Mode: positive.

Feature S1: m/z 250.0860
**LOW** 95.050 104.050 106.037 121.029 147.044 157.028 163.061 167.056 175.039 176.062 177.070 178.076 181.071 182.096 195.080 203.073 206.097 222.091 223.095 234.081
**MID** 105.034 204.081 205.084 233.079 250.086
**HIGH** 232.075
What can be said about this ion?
Ion formula C16H12NO2+; adduct and structure open. Confidence 1.00. Retention 475 s.
Assigned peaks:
  105.034: C7H5O+
  204.081: C15H10N+
  222.091: C15H12NO+
  232.075: C16H10NO+
  250.086: precursor

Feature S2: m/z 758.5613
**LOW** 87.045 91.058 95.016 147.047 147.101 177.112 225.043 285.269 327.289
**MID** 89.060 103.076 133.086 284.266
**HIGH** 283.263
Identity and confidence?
C38H80NO13+; most likely C38H76O13 as [M+NH4]+. No structure assigned. Confidence 0.97. Retention 480 s.
Candidates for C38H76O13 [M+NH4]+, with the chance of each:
  30% CCCCCCCCCCCCCCCC(=O)OCCOCCOCCOCCOCCOCCOCCOCCOCCOCCOCCO
  70% something else
Assigned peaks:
  89.060: C4H9O2+
  103.076: C5H11O2+
  283.263: C18H35O2+

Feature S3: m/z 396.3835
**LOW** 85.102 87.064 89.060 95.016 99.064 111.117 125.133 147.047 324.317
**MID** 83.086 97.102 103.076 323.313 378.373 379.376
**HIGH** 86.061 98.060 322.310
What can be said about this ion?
C25H50NO2+; most likely C25H49NO2 as [M+H]+. No structure assigned. Confidence 0.80. Retention 541 s.
Assigned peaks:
  83.086: C6H11+
  86.061: C4H8NO+
  97.102: C7H13+
  98.060: C5H8NO+
  103.076: C5H11O2+
  111.117: C8H15+
  322.310: C21H40NO+
  378.373: C25H48NO+

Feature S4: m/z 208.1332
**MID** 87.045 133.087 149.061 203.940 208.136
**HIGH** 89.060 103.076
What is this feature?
Ion formula C12H18NO2+; adduct and structure open. Confidence 0.93. Retention 720 s.
Assigned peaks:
  87.045: C4H7O2+
  103.076: C5H11O2+
  208.136: precursor

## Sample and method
Organism: Homo sapiens
MS platform: Q Exactive
Preparation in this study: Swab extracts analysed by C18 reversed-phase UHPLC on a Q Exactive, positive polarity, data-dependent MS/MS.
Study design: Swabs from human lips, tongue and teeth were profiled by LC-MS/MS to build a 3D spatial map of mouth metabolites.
Method: C18 RP-UHPLC, Q Exactive, positive mode
Material: mouth swab
Title: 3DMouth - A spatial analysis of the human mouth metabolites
